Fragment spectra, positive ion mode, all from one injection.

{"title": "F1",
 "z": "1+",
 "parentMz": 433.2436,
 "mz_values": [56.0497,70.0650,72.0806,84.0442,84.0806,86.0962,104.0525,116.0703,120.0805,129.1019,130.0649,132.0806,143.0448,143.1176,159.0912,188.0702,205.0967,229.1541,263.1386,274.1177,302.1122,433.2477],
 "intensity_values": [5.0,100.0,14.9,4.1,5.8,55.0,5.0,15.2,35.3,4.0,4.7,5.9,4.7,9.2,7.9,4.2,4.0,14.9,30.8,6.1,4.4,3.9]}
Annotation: Likely formula C22H32N4O5 ([M+H]+, ion C22H33N4O5+). Class: Polypeptides. It comes off at 2.4 min.
Ranked candidates for C22H32N4O5 [M+H]+: CCC(C)C(NC(=O)CN)C(=O)N1CCCC1C(=O)NC(Cc1ccccc1)C(=O)O (in silico) (8%); CCC(C)C(N)C(=O)NCC(=O)N1CCCC1C(=O)NC(Cc1ccccc1)C(=O)O (in silico) (3%); not listed (89%)
Fragment ions: 433.2477: C22H33N4O5+ (precursor); 302.1122: C15H16N3O4+ loss of C7H17NO; 274.1177: C14H16N3O3+ loss of C8H17NO2; 263.1386: C14H19N2O3+ loss of C8H14N2O2; 229.1541: C11H21N2O3+; 188.0702: C11H10NO2+; 159.0912: C10H11N2+; 143.1176: C7H15N2O+; 143.0448: C5H7N2O3+; 132.0806: C9H10N+; 130.0649: C9H8N+; 120.0805: C8H10N+; 116.0703: C5H10NO2+; 86.0962: C5H12N+; 84.0806: C5H10N+; 84.0442: C4H6NO+; 72.0806: C4H10N+; 70.0650: C4H8N+; 56.0497: C3H6N+

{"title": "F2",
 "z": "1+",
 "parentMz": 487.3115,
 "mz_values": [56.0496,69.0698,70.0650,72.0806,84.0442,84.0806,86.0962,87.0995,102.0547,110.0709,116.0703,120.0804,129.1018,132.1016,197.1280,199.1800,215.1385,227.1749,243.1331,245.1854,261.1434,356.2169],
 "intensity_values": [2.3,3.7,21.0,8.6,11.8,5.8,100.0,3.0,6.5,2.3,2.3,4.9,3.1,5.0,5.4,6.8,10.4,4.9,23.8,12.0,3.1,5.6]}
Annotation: Likely formula C23H42N4O7 ([M+H]+, ion C23H43N4O7+). It comes off at 2.4 min.
Fragment ions: 356.2169: C17H30N3O5+ loss of C6H13NO2; 245.1854: C12H25N2O3+; 243.1331: C11H19N2O4+; 227.1749: C12H23N2O2+; 215.1385: C10H19N2O3+; 199.1800: C11H23N2O+; 197.1280: C10H17N2O2+; 132.1016: C6H14NO2+; 120.0804: C8H10N+; 102.0547: C4H8NO2+; 86.0962: C5H12N+; 84.0806: C5H10N+; 84.0442: C4H6NO+; 72.0806: C4H10N+; 70.0650: C4H8N+

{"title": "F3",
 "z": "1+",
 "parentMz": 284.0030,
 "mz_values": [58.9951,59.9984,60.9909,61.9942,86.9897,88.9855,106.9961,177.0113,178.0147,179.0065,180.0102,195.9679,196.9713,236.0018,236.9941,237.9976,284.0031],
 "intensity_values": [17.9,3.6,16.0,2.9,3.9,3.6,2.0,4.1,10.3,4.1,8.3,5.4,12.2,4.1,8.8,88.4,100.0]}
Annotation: Unassigned. It comes off at 2.4 min.

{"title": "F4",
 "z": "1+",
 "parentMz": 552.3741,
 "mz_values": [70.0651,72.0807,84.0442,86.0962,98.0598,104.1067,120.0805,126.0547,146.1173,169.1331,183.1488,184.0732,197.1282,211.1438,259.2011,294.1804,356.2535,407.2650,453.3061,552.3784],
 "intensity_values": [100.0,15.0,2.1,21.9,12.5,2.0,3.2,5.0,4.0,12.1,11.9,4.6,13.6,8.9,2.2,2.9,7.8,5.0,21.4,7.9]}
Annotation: Likely formula C28H49N5O6 ([M+H]+, ion C28H50N5O6+). Class: Polypeptides. It comes off at 2.5 min.
Fragment ions: 552.3784: C28H50N5O6+ (precursor); 453.3061: C23H41N4O5+ loss of C5H9NO; 407.2650: C21H35N4O4+ loss of C7H15NO2; 356.2535: C18H34N3O4+ loss of C10H16N2O2; 211.1438: C11H19N2O2+; 197.1282: C10H17N2O2+; 183.1488: C10H19N2O+; 169.1331: C9H17N2O+; 126.0547: C6H8NO2+; 98.0598: C5H8NO+; 86.0962: C5H12N+; 72.0807: C4H10N+; 70.0651: C4H8N+

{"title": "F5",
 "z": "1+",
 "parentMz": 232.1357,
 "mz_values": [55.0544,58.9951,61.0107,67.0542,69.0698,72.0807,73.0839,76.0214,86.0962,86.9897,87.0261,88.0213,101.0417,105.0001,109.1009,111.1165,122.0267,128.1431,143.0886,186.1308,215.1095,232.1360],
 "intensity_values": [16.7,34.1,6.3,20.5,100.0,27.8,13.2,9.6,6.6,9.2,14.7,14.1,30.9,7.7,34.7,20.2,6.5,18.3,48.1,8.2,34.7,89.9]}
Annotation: Likely formula C11H21NO2S ([M+H]+, ion C11H22NO2S+). Class: Carboxylic acids and derivatives. It comes off at 2.5 min.
Ranked candidates for C11H21NO2S [M+H]+: 2-heptan-3-yl-1,3-thiazolidine-4-carboxylic acid, CCCCC(CC)C1NC(C(=O)O)CS1 (29%); 2-heptyl-1,3-thiazolidine-4-carboxylic acid, CCCCCCCC1NC(C(=O)O)CS1 (18%); CCCCCC(C)C1NC(C(=O)O)CS1 (in silico) (3%); not listed (50%)
Fragment ions: 232.1360: C11H22NO2S+ (precursor); 215.1095: C11H19O2S+ loss of NH3; 186.1308: C10H20NS+ loss of CH2O2; 143.0886: C8H15S+ loss of C3H7NO2; 128.1431: C8H18N+ loss of C3H4O2S; 122.0267: C3H8NO2S+ loss of C8H14; 111.1165: C8H15+ loss of C3H7NO2S; 109.1009: C8H13+ loss of C3H9NO2S; 105.0001: C3H5O2S+ loss of C8H17N; 101.0417: C5H9S+ loss of C6H13NO2; 88.0213: C3H6NS+ loss of C8H16O2; 87.0261: C4H7S+ loss of C7H15NO2; 86.9897: C3H3OS+ loss of C8H19NO; 86.0962: C5H12N+ loss of C6H10O2S; 76.0214: C2H6NS+ loss of C9H16O2; 72.0807: C4H10N+ loss of C7H12O2S; 69.0698: C5H9+ loss of C6H13NO2S; 67.0542: C5H7+ loss of C6H15NO2S; 61.0107: C2H5S+ loss of C9H17NO2; 58.9951: C2H3S+ loss of C9H19NO2; 55.0544: C4H7+ loss of C7H15NO2S

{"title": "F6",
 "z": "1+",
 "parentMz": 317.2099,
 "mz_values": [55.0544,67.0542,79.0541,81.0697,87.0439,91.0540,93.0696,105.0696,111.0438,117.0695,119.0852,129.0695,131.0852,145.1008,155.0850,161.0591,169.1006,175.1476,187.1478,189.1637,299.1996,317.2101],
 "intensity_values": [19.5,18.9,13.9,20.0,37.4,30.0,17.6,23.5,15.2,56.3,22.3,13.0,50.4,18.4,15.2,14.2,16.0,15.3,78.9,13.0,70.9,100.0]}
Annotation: Precursor ion composition C20H29O3+; no structure assigned. It comes off at 2.5 min.
Fragment ions: 317.2101: C20H29O3+ (precursor); 299.1996: C20H27O2+ loss of H2O; 189.1637: C14H21+ loss of C6H8O3; 187.1478: C14H19+ loss of C6H10O3; 175.1476: C13H19+ loss of C7H10O3; 169.1006: C13H13+ loss of C7H16O3; 161.0591: C10H9O2+ loss of C10H20O; 155.0850: C12H11+ loss of C8H18O3; 145.1008: C11H13+ loss of C9H16O3; 131.0852: C10H11+ loss of C10H18O3; 129.0695: C10H9+ loss of C10H20O3; 119.0852: C9H11+ loss of C11H18O3; 117.0695: C9H9+; 111.0438: C6H7O2+; 105.0696: C8H9+; 93.0696: C7H9+; 91.0540: C7H7+; 87.0439: C4H7O2+; 81.0697: C6H9+; 79.0541: C6H7+; 67.0542: C5H7+; 55.0544: C4H7+

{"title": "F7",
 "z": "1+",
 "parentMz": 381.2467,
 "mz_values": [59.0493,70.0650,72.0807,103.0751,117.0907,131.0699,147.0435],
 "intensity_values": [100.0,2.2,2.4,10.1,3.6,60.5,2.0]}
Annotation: Likely formula C18H36O8 ([M+H]+, ion C18H37O8+). Class: Organooxygen compounds. It comes off at 2.6 min.
Ranked candidates for C18H36O8 [M+H]+: CC(O)COC(C)COC(C)COC(C)COC(C)COC(C)C(=O)O (in silico) (18%); CC(O)COC(C)COC(C)COC(C)C(=O)OC(C)COC(C)CO (5%); CC(O)COC(C)COC(C)COC(C)COC(C)COCCC(=O)O (3%); not listed (74%)
Fragment ions: 131.0699: C6H11O3+; 103.0751: C5H11O2+; 59.0493: C3H7O+

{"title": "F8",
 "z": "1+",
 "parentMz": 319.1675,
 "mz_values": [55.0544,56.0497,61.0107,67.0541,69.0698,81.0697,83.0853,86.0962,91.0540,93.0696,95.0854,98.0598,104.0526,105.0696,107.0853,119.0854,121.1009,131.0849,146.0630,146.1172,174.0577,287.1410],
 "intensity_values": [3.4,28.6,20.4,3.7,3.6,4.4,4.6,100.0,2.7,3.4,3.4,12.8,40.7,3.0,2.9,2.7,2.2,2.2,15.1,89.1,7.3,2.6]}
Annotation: Likely formula C14H26N2O4S ([M+H]+, ion C14H27N2O4S+). Class: Carboxylic acids and derivatives. It comes off at 2.6 min.
Ranked candidates for C14H26N2O4S [M+H]+: COC(=O)C(CC(C)C)NC(=O)C(CCSC)NC(C)=O (in silico) (20%); not listed (80%)
Fragment ions: 174.0577: C7H12NO2S+ loss of C7H15NO2; 146.1172: C7H16NO2+ loss of C7H11NO2S; 146.0630: C6H12NOS+ loss of C8H15NO3; 104.0526: C4H10NS+; 98.0598: C5H8NO+; 86.0962: C5H12N+; 83.0853: C6H11+; 81.0697: C6H9+; 61.0107: C2H5S+; 56.0497: C3H6N+

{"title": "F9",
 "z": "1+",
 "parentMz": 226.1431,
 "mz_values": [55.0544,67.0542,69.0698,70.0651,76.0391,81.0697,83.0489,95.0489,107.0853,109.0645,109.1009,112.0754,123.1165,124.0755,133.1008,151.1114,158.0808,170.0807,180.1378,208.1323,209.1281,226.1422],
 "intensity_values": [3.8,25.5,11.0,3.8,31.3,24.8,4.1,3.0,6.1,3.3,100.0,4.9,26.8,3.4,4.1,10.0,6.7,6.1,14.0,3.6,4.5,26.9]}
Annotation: The ion is C12H20NO3+. Class: Carboxylic acids and derivatives. It comes off at 2.6 min.
Fragment ions: 226.1422: C12H20NO3+ (precursor); 180.1378: C11H18NO+ loss of CH2O2; 170.0807: C8H12NO3+ loss of C4H8; 158.0808: C7H12NO3+ loss of C5H8; 151.1114: C10H15O+ loss of C2H5NO2; 133.1008: C10H13+ loss of C2H7NO3; 123.1165: C9H15+ loss of C3H5NO3; 112.0754: C6H10NO+ loss of C6H10O2; 109.1009: C8H13+ loss of C4H7NO3; 107.0853: C8H11+ loss of C4H9NO3; 83.0489: C5H7O+ loss of C7H13NO2; 81.0697: C6H9+ loss of C6H11NO3; 76.0391: C2H6NO2+ loss of C10H14O; 69.0698: C5H9+ loss of C7H11NO3; 67.0542: C5H7+ loss of C7H13NO3

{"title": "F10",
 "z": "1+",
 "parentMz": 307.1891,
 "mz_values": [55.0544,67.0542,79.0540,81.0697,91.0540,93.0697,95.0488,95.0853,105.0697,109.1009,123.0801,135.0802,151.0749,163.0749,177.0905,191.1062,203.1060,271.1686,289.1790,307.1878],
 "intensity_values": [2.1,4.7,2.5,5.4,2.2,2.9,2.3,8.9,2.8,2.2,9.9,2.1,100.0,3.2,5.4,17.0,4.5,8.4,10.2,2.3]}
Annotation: The ion is C18H27O4+. Possibly formed in the source. It comes off at 2.6 min.
Fragment ions: 307.1878: C18H27O4+ (precursor); 289.1790: C18H25O3+ loss of H2O; 271.1686: C18H23O2+ loss of 2 H2O; 203.1060: C13H15O2+ loss of C5H12O2; 191.1062: C12H15O2+ loss of C6H12O2; 177.0905: C11H13O2+ loss of C7H14O2; 151.0749: C9H11O2+ loss of C9H16O2; 123.0801: C8H11O+ loss of C10H16O3; 95.0853: C7H11+; 81.0697: C6H9+; 67.0542: C5H7+

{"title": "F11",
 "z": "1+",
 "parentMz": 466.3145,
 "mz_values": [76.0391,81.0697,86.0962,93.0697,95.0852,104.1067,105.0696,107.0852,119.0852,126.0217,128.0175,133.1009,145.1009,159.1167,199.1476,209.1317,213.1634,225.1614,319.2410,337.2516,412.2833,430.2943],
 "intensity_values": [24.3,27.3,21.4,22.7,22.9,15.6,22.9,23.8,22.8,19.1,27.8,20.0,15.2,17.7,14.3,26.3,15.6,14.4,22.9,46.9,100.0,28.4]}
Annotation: [M+H]+ of glycocholic acid (C26H43NO6); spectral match. N(CC(=O)O)C(=O)CCC(C)C1CCC2C3C(O)CC4CC(O)CCC4(C)C3CC(O)C12C Regioisomers cannot be ruled out by MS2. Belongs to Lipids and lipid-like molecules > Steroids and steroid derivatives. It comes off at 2.6 min.
Fragment ions: 430.2943: C26H40NO4+ loss of 2 H2O; 412.2833: C26H38NO3+ loss of 3 H2O; 337.2516: C24H33O+ loss of C2H11NO5; 319.2410: C24H31+ loss of C2H13NO6; 213.1634: C16H21+; 209.1317: C16H17+; 199.1476: C15H19+; 159.1167: C12H15+; 145.1009: C11H13+; 133.1009: C10H13+; 119.0852: C9H11+; 107.0852: C8H11+; 105.0696: C8H9+; 95.0852: C7H11+; 93.0697: C7H9+; 81.0697: C6H9+; 76.0391: C2H6NO2+

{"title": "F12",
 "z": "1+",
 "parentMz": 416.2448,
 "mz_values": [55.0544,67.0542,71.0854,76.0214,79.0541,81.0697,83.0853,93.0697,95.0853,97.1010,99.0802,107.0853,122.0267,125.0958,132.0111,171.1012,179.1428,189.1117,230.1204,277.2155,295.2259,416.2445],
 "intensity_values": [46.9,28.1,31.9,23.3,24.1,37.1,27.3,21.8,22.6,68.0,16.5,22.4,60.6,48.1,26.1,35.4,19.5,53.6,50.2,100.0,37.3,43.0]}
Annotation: Tentative composition C21H38NO5S+. It comes off at 2.6 min.
Ranked candidates for C21H37NO5S [M+H]+: CCCCCC=CC(CC(=O)CCCCCCCC(=O)O)SCC(N)C(=O)O (in silico) (15%); not listed (85%)
Fragment ions: 416.2445: C21H38NO5S+ (precursor); 295.2259: C18H31O3+ loss of C3H7NO2S; 277.2155: C18H29O2+ loss of C3H9NO3S; 230.1204: C11H20NO2S+ loss of C10H18O3; 189.1117: C9H17O4+; 179.1428: C12H19O+; 171.1012: C9H15O3+; 132.0111: C4H6NO2S+; 125.0958: C8H13O+; 122.0267: C3H8NO2S+; 107.0853: C8H11+; 99.0802: C6H11O+; 97.1010: C7H13+; 95.0853: C7H11+; 93.0697: C7H9+; 83.0853: C6H11+; 81.0697: C6H9+; 79.0541: C6H7+; 76.0214: C2H6NS+; 71.0854: C5H11+; 67.0542: C5H7+; 55.0544: C4H7+

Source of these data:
Source: Mus musculus
Mass spectrometer: Q Exactive
Preparation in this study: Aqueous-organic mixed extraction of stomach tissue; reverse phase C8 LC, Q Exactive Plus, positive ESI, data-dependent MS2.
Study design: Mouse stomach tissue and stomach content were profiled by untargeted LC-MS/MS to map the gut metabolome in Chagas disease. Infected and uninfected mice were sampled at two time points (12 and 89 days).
Health: uninfected
Time: 12 days
Material: stomach tissue
Stomach position: left
Method: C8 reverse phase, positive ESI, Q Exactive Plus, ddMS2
Study: Mice GIMap Stomach Positive
